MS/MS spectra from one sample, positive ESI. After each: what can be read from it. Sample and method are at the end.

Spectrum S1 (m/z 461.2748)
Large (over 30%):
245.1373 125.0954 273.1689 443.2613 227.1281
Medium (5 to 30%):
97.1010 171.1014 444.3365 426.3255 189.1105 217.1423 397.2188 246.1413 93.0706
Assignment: C23H41O9+; most likely C23H40O9 as [M+H]+. No structure assigned. Elutes at 268 s.
Peaks: 443.2613 C23H39O8+ loss of H2O; 273.1689 C14H25O5+ loss of C9H16O4; 245.1373 C12H21O5+; 227.1281 C12H19O4+; 217.1423 C11H21O4+; 171.1014 C9H15O3+; 125.0954 C8H13O+; 97.1010 C7H13+; 93.0706 C7H9+

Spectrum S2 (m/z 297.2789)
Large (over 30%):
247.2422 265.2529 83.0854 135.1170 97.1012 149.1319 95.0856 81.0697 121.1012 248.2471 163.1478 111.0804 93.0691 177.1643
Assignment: The ion is C19H37O2+. Class: Fatty Acyls. Elutes at 417 s.
Peaks: 265.2529 C18H33O+ loss of CH4O; 247.2422 C18H31+ loss of CH6O2; 163.1478 C12H19+ loss of C7H18O2; 149.1319 C11H17+ loss of C8H20O2; 135.1170 C10H15+ loss of C9H22O2; 121.1012 C9H13+ loss of C10H24O2; 111.0804 C7H11O+ loss of C12H26O; 97.1012 C7H13+; 95.0856 C7H11+; 93.0691 C7H9+; 83.0854 C6H11+; 81.0697 C6H9+

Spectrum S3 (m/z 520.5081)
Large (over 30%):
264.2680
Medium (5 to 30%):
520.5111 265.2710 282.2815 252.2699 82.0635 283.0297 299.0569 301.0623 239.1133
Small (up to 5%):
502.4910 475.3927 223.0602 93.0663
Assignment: The ion is C34H66NO2+. Class: Sphingolipids. Elutes at 592 s.
Peaks: 520.5111 precursor; 264.2680 C18H34N+

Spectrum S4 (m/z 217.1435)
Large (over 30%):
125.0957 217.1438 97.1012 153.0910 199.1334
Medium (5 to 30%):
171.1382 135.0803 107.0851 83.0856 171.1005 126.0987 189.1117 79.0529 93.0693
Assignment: The ion is C11H21O4+. Elutes at 221 s.
Peaks: 217.1438 precursor; 199.1334 C11H19O3+ loss of H2O; 189.1117 C9H17O4+ loss of C2H4; 171.1382 C10H19O2+ loss of CH2O2; 171.1005 C9H15O3+ loss of C2H6O; 153.0910 C9H13O2+ loss of C2H8O2; 135.0803 C9H11O+ loss of C2H10O3; 125.0957 C8H13O+ loss of C3H8O3; 107.0851 C8H11+ loss of C3H10O4; 97.1012 C7H13+ loss of C4H8O4; 93.0693 C7H9+ loss of C4H12O4; 83.0856 C6H11+ loss of C5H10O4

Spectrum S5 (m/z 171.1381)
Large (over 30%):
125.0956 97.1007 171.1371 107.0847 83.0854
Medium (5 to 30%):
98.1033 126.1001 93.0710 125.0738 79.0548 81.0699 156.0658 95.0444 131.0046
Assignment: The ion is C10H19O2+. May be an in-source fragment. Elutes at 223 s.
Peaks: 171.1371 precursor; 125.0956 C8H13O+ loss of C2H6O; 107.0847 C8H11+ loss of C2H8O2; 97.1007 C7H13+ loss of C3H6O2; 83.0854 C6H11+ loss of C4H8O2; 81.0699 C6H9+ loss of C4H10O2; 79.0548 C6H7+ loss of C4H12O2

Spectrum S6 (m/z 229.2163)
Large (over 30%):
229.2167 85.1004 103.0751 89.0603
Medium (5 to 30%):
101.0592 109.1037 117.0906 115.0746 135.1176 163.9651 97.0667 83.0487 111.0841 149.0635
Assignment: The ion is C14H29O2+. Elutes at 388 s.
Peaks: 229.2167 precursor; 117.0906 C6H13O2+ loss of C8H16; 115.0746 C6H11O2+ loss of C8H18; 103.0751 C5H11O2+ loss of C9H18; 101.0592 C5H9O2+ loss of C9H20; 85.1004 C6H13+ loss of C8H16O2; 83.0487 C5H7O+ loss of C9H22O
Possible structures for C14H28O2 [M+H]+ (probability): Myristic acid, CCCCCCCCCCCCCC(=O)O (0.26); Ethyl dodecanoate, CCCCCCCCCCCC(=O)OCC (0.17); Methyl tridecanoate, CCCCCCCCCCCCC(=O)OC (0.08); not listed (0.49)

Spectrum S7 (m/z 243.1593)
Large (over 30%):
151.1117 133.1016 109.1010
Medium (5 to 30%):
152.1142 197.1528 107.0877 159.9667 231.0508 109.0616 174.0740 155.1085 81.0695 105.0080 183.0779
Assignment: The ion is C13H23O4+. Elutes at 254 s.
Peaks: 197.1528 C12H21O2+ loss of CH2O2; 151.1117 C10H15O+ loss of C3H8O3; 133.1016 C10H13+ loss of C3H10O4; 109.1010 C8H13+ loss of C5H10O4; 81.0695 C6H9+ loss of C7H14O4

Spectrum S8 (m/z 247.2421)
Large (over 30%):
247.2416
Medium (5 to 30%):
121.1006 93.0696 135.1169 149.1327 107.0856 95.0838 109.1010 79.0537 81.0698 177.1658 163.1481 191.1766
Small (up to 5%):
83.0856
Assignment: The ion is C18H31+. Elutes at 356 s.
Peaks: 247.2416 precursor; 163.1481 C12H19+ loss of C6H12; 149.1327 C11H17+ loss of C7H14; 135.1169 C10H15+ loss of C8H16; 121.1006 C9H13+ loss of C9H18; 109.1010 C8H13+ loss of C10H18; 107.0856 C8H11+ loss of C10H20; 93.0696 C7H9+ loss of C11H22; 83.0856 C6H11+ loss of C12H20; 81.0698 C6H9+ loss of C12H22; 79.0537 C6H7+ loss of C12H24

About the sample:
Organism or sample type: Homo sapiens
MS platform: maXis
Study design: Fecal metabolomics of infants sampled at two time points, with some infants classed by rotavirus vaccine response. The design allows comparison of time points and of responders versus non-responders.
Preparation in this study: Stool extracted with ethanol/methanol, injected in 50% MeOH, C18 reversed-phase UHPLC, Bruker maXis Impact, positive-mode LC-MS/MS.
Run details: material: stool; extract: ethanol extraction; recent antibiotic use: <6 months
Study: CMI - UVA Fecal Metabolomics 10.11.2018
